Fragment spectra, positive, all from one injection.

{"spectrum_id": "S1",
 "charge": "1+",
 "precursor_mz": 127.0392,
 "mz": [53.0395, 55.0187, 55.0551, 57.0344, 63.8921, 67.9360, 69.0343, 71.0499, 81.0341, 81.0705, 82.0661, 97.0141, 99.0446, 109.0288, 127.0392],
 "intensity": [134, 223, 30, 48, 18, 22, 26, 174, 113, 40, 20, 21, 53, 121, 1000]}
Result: Fragment formulas: 109.0288 C6H5O2+, 99.0446 C5H7O2+, 81.0341 C5H5O+, 71.0499 C4H7O+, 55.0187 C3H3O+, 53.0395 C4H5+. The ion is C6H7O3+. Likely class: Pyrans. Retention time: 3.4 min.

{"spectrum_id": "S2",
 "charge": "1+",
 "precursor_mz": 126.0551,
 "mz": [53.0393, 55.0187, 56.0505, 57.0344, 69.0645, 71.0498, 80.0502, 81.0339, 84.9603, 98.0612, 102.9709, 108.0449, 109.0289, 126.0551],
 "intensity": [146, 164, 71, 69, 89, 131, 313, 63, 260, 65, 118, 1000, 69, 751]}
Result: Fragment formulas: 108.0449 C6H6NO+, 80.0502 C5H6N+, 71.0498 C4H7O+, 56.0505 C3H6N+, 55.0187 C3H3O+, 53.0393 C4H5+. Likely formula C6H7NO2 ([M+H]+, ion C6H8NO2+). Retention time: 3.5 min.
Candidates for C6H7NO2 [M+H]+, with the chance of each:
- 4-Aminocatechol, Nc1ccc(O)c(O)c1 (0.18)
- 4-aminobenzene-1,3-diol, Nc1ccc(O)cc1O (0.09)
- 3-iminocyclohexane-1,2-dione, N=C1CCCC(=O)C1=O (0.05)
- 2-aminobenzene-1,3-diol, Nc1c(O)cccc1O (0.05)
- aminohydroquinone, Nc1cc(O)ccc1O (0.04)
- other (0.59)

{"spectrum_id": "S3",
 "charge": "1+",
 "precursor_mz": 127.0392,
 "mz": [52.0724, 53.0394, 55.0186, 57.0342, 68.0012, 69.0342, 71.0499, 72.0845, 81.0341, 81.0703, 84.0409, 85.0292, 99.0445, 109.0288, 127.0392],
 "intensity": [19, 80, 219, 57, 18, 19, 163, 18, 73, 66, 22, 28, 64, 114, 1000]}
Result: Assigned ions: 109.0288 C6H5O2+, 71.0499 C4H7O+, 55.0186 C3H3O+. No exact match. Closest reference: 4-Hydroxy-2,5-Dimethylfuran-3(2h)-One, CC1=C(O)C(=O)C(C)O1 ([M+H]+ 129.0546), shifted by -2.0157 (-H2). Ion C6H7O3+, neutral C6H6O3. Suggests two fewer hydrogens (one more ring or double bond). Treat the relationship as a lead only. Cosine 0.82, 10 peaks. Retention time: 3.6 min.

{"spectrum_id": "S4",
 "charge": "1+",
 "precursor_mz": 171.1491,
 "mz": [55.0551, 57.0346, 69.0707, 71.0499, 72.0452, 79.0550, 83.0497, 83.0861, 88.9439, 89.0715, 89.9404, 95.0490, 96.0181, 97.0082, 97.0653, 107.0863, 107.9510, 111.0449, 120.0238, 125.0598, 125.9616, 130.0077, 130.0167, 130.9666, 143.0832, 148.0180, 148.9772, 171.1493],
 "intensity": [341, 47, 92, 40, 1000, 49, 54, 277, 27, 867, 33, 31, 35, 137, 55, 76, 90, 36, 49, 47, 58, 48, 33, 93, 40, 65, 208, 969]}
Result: Assigned ions: 107.0863 C8H11+, 89.0715 C3H9N2O+, 83.0861 C6H11+, 72.0452 C3H6NO+, 69.0707 C5H9+, 55.0551 C4H7+. Likely formula C9H18N2O ([M+H]+, ion C9H19N2O+). Retention time: 3.5 min.
Candidates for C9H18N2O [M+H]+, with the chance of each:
- 3-Cyclohexyl-1,1-dimethylurea, CN(C)C(=O)NC1CCCCC1 (0.37)
- other (0.63)

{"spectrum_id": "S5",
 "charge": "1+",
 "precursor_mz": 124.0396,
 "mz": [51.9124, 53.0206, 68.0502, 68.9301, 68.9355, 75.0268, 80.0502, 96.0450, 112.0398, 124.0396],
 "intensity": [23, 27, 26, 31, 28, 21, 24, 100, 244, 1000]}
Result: Assigned ions: 96.0450 C5H6NO+, 80.0502 C5H6N+, 68.0502 C4H6N+. The ion is C6H6NO2+. Retention time: 3.4 min.
Candidates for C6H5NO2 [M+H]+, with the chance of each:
- 5-hydroxypyridine-2-carbaldehyde, O=Cc1ccc(O)cn1 (0.06)
- 3-hydroxypyridine-2-carbaldehyde, O=Cc1ncccc1O (0.04)
- 4-oxo-1H-pyridine-2-carbaldehyde, O=Cc1cc(=O)cc[nH]1 (0.04)
- [1,3]dioxolo[4,5-b]pyridine, c1cnc2c(c1)OCO2 (0.04)
- other (0.82)

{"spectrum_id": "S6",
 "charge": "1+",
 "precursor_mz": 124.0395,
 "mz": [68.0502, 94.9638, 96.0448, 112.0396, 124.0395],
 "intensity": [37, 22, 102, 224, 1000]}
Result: Fragments: 96.0448 C5H6NO+, 68.0502 C4H6N+. The ion is C6H6NO2+. Retention time: 3.5 min.
Candidates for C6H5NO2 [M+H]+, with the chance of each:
- 5-hydroxypyridine-2-carbaldehyde, O=Cc1ccc(O)cn1 (0.07)
- 3-hydroxypyridine-2-carbaldehyde, O=Cc1ncccc1O (0.04)
- 4-oxo-1H-pyridine-2-carbaldehyde, O=Cc1cc(=O)cc[nH]1 (0.04)
- [1,3]dioxolo[4,5-b]pyridine, c1cnc2c(c1)OCO2 (0.04)
- other (0.81)

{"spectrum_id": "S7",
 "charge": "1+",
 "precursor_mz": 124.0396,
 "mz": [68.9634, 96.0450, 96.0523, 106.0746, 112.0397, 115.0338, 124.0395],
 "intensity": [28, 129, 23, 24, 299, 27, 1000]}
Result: The ion is C6H6NO2+. Retention time: 3.6 min.

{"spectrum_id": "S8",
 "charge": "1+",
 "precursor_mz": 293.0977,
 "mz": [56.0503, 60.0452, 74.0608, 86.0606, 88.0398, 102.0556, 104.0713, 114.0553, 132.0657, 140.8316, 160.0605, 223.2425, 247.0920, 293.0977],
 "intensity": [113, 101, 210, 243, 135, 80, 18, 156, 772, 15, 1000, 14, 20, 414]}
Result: Assigned ions: 160.0605 C6H10NO4+, 132.0657 C5H10NO3+. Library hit: EDTA; C10H16N2O8; [M+H]+; O=C(O)CN(CCN(CC(=O)O)CC(=O)O)CC(=O)O. (Organic acids and derivatives / Carboxylic acids and derivatives). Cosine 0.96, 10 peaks. Retention time: 3.4 min.

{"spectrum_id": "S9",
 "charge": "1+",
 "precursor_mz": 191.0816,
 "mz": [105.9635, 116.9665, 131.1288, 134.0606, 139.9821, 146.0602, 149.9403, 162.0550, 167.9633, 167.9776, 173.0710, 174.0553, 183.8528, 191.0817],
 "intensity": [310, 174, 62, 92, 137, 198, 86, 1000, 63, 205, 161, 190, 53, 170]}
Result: Assigned ions: 174.0553 C10H8NO2+, 162.0550 C9H8NO2+, 146.0602 C9H8NO+. The ion is C10H11N2O2+. Retention time: 3.7 min.

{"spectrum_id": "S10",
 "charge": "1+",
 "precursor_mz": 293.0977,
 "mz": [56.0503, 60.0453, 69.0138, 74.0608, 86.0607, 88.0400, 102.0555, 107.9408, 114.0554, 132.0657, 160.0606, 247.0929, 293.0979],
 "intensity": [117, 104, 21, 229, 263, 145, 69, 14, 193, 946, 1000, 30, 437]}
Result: Fragment formulas: 160.0606 C6H10NO4+, 132.0657 C5H10NO3+. Neutral formula C10H16N2O8 ([M+H]+); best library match EDTA, SMILES C(C(=O)O)N(CCN(CC(=O)O)CC(=O)O)CC(=O)O. (Organic acids and derivatives > Carboxylic acids and derivatives). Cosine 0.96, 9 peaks. Retention time: 3.5 min.

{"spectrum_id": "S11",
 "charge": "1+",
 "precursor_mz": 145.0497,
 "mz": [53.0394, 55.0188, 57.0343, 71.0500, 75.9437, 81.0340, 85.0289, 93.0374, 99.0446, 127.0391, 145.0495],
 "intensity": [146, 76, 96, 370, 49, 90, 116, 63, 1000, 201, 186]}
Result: Assigned ions: 99.0446 C5H7O2+, 71.0500 C4H7O+. The ion is C6H9O4+. Retention time: 3.7 min.

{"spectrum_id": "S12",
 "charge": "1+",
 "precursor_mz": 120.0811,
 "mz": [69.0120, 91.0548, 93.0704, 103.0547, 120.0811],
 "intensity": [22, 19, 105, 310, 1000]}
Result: Peaks explained: 103.0547 C8H7+, 93.0704 C7H9+. The ion is C8H10N+. Retention time: 3.4 min.

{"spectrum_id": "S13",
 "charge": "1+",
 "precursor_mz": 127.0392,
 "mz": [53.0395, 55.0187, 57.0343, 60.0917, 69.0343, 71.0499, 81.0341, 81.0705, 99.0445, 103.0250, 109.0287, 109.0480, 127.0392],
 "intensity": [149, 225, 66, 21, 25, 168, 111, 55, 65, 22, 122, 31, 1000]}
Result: Peaks explained: 109.0287 C6H5O2+, 81.0341 C5H5O+, 71.0499 C4H7O+, 57.0343 C3H5O+, 55.0187 C3H3O+, 53.0395 C4H5+. The ion is C6H7O3+. Likely class: Pyrans. Retention time: 3.5 min.

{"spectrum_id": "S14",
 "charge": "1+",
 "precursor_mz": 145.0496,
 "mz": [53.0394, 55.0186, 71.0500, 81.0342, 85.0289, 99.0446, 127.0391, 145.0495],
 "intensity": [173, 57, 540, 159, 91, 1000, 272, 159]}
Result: Fragments: 99.0446 C5H7O2+, 71.0500 C4H7O+. The ion is C6H9O4+. Retention time: 3.6 min.

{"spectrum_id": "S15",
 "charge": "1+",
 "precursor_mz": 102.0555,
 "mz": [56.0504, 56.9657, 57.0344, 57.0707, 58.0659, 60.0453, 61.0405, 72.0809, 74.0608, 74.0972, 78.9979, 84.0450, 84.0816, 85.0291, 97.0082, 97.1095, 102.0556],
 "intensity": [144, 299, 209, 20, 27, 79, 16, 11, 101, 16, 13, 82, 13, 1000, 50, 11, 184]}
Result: Fragment formulas: 85.0291 C4H5O2+, 74.0608 C3H8NO+, 57.0344 C3H5O+, 56.0504 C3H6N+. The ion is C4H8NO2+. Retention time: 3.6 min.

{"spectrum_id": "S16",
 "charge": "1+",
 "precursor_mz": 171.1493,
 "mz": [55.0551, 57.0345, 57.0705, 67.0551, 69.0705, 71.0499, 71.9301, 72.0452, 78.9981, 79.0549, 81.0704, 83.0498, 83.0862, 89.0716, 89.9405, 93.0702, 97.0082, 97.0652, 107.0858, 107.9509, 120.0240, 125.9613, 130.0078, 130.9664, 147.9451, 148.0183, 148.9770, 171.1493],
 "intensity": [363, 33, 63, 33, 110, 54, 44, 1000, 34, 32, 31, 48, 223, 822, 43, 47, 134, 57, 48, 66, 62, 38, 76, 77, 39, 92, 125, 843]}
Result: Peaks explained: 89.0716 C3H9N2O+, 72.0452 C3H6NO+. Likely formula C9H18N2O ([M+H]+, ion C9H19N2O+). Retention time: 3.7 min.
Candidates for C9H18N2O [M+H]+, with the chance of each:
- 3-Cyclohexyl-1,1-dimethylurea, CN(C)C(=O)NC1CCCCC1 (0.37)
- other (0.63)

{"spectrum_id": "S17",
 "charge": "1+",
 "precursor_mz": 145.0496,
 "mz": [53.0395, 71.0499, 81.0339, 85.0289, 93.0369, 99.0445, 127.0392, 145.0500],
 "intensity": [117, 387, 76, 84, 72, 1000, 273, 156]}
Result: Assigned ions: 99.0445 C5H7O2+, 71.0499 C4H7O+. The ion is C6H9O4+. Retention time: 3.5 min.

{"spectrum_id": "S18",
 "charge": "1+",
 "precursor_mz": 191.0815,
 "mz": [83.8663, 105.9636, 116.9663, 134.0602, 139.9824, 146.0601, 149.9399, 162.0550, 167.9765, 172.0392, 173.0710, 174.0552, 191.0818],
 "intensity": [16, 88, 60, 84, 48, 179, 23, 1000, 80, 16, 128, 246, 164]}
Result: Fragment formulas: 174.0552 C10H8NO2+, 173.0710 C10H9N2O+, 162.0550 C9H8NO2+, 146.0601 C9H8NO+. The ion is C10H11N2O2+. Retention time: 3.5 min.

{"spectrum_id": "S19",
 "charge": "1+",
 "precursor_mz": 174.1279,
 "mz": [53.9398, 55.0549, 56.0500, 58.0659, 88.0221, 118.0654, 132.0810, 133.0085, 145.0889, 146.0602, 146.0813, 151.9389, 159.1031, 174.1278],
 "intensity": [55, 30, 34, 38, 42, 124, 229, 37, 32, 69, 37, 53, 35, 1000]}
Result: Assigned ions: 132.0810 C9H10N+, 118.0654 C8H8N+, 58.0659 C3H8N+, 56.0500 C3H6N+. The ion is C12H16N+. Retention time: 3.6 min.
Candidates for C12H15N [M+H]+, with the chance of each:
- 2,2,4-Trimethyl-1,2-dihydroquinoline, CC1=CC(C)(C)Nc2ccccc21 (0.32)
- other (0.68)

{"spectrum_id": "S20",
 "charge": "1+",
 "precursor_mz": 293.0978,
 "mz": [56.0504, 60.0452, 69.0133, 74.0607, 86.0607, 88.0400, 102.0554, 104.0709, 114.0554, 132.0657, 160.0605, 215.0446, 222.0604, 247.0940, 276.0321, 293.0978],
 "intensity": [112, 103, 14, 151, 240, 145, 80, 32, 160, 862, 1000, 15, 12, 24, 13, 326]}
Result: Main product ions: 160.0605 C6H10NO4+, 132.0657 C5H10NO3+. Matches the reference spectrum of EDTA. Formula C10H16N2O8, ion [M+H]+, structure O=C(O)CN(CCN(CC(=O)O)CC(=O)O)CC(=O)O. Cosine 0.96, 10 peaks. Retention time: 3.6 min.

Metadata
Organism: Mus musculus
Instrument: Q Exactive
Preparation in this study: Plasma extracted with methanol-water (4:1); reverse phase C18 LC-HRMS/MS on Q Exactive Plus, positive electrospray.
Treatment: prebiotic
Method: C18 positive, Q Exactive Plus
Health: healthy
Extract: methanol-water (4:1)
Material: blood plasma
Strain: C57Bl/6j
Dataset: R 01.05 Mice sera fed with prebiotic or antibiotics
Tags: C57Bl/6, Mice, plasma
Repository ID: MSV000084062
